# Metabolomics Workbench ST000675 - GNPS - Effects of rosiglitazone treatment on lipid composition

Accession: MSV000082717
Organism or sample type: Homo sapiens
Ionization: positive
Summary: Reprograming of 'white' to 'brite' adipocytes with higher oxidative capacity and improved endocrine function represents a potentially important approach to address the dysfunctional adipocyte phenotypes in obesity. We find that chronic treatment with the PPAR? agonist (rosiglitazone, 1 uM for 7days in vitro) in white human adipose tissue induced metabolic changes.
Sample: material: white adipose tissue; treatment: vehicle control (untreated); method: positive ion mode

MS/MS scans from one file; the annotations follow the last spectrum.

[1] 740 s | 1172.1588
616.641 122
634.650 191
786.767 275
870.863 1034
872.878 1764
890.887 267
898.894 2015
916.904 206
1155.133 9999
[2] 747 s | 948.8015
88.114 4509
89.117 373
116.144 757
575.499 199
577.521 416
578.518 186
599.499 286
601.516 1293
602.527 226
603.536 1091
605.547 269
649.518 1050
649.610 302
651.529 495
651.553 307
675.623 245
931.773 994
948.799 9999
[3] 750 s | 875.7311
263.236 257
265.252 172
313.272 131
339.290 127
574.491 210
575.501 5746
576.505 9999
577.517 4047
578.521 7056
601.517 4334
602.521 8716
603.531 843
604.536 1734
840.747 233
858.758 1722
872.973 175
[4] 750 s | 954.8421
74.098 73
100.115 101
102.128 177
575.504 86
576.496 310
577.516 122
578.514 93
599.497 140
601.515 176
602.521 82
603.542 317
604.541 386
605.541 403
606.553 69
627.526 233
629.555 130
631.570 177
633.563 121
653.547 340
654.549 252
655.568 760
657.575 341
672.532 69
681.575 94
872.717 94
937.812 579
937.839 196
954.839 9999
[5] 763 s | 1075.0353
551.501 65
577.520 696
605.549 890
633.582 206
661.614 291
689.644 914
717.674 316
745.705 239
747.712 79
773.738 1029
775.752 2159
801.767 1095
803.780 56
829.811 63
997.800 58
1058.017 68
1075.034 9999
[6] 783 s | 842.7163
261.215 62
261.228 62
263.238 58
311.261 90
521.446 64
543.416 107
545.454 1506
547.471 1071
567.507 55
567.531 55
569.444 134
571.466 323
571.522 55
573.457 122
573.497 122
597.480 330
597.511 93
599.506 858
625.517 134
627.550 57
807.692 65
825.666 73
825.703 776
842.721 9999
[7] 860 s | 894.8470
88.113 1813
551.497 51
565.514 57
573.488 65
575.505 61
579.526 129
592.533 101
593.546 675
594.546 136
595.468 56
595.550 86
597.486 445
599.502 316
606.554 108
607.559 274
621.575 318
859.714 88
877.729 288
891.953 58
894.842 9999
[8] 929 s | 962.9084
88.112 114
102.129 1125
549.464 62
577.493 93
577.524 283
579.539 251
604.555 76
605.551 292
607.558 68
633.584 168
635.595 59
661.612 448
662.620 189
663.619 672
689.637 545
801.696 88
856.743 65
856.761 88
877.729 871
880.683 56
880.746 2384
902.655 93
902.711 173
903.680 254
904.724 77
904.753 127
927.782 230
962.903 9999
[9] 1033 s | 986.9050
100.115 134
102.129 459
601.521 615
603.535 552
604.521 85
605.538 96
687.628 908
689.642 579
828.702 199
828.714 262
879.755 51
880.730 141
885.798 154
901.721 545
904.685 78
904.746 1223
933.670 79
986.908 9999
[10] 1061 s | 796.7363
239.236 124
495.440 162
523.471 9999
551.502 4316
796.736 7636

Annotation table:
1 (1172.1588): Not annotated.
2 (948.8015): Ion formula C61H106NO6+; adduct and structure open.
Annotated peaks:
- 575.499 = C37H67O4+
- 577.521 = C37H69O4+
- 578.518 = C36H68NO4+
- 599.499 = C39H67O4+
- 601.516 = C39H69O4+
- 602.527 = C42H68NO+
- 603.536 = C39H71O4+
- 605.547 = C39H73O4+
- 649.518 = C43H69O4+
- 649.610 = C42H81O4+
- 651.553 = C40H75O6+
- 675.623 = C44H83O4+
- 931.773 = C61H103O6+ (NH3 lost)
- 948.799 = C61H106NO6+ precursor
3 (875.7311): Not annotated.
4 (954.8421): Ion formula C61H112NO6+; adduct and structure open. Likely class: Glycerolipids.
Annotated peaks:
- 575.504 = C37H67O4+
- 576.496 = C36H66NO4+
- 577.516 = C37H69O4+
- 578.514 = C36H68NO4+
- 601.515 = C39H69O4+
- 602.521 = C38H68NO4+
- 606.553 = C38H72NO4+
- 629.555 = C41H73O4+
- 631.570 = C41H75O4+
- 653.547 = C43H73O4+
- 654.549 = C42H72NO4+
- 655.568 = C43H75O4+
- 954.839 = C61H112NO6+ precursor
5 (1075.0353): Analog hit: TG 60:1 | [M+NH4]+ | delta +84.0939 | +C6H12. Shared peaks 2, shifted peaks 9. Formula C69H132O6, [M+NH4]+. The scaffold is a hypothesis.
Annotated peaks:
- 605.549 = C39H73O4+
- 633.582 = C41H77O4+
- 661.614 = C43H81O4+
- 689.644 = C45H85O4+
- 717.674 = C47H89O4+
- 745.705 = C49H93O4+
- 775.752 = C51H99O4+
- 801.767 = C53H101O4+
- 803.780 = C53H103O4+
- 1075.034 = C69H136NO6+ precursor
6 (842.7163): Ion formula C53H96NO6+; adduct and structure open. Likely class: Glycerolipids.
Annotated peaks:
- 545.454 = C35H61O4+
- 547.471 = C35H63O4+
- 573.457 = C36H61O5+
- 597.511 = C36H69O6+
- 599.506 = C39H67O4+
- 625.517 = C41H69O4+
- 807.692 = C53H91O5+ (H2O + NH3 lost)
- 825.703 = C53H93O6+ (NH3 lost)
- 842.721 = C53H96NO6+ precursor
7 (894.8470): Ion formula C56H112NO6+; adduct and structure open. Likely class: Glycerolipids.
Annotated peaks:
- 593.546 = C38H73O4+
- 594.546 = C37H72NO4+
- 894.842 = C56H112NO6+ precursor
8 (962.9084): The ion is best explained as C61H120NO6+.
Annotated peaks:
- 88.112 = C5H14N+
- 102.129 = C6H16N+
- 577.524 = C37H69O4+
- 579.539 = C37H71O4+
- 605.551 = C39H73O4+
- 633.584 = C41H77O4+
- 661.612 = C43H81O4+
- 962.903 = C61H120NO6+ precursor
9 (986.9050): Precursor ion composition C63H120NO6+; no structure assigned.
Annotated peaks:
- 102.129 = C6H16N+
- 601.521 = C39H69O4+
- 603.535 = C39H71O4+
- 687.628 = C45H83O4+
- 689.642 = C45H85O4+
- 885.798 = C57H105O6+
- 986.908 = C63H120NO6+ precursor
10 (796.7363): Ion C49H98NO6+, likely [M+NH4]+ of C49H94O6; structure open. Likely class: Glycerolipids.
Annotated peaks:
- 523.471 = C33H63O4+
- 551.502 = C35H67O4+
- 796.736 = C49H98NO6+ precursor
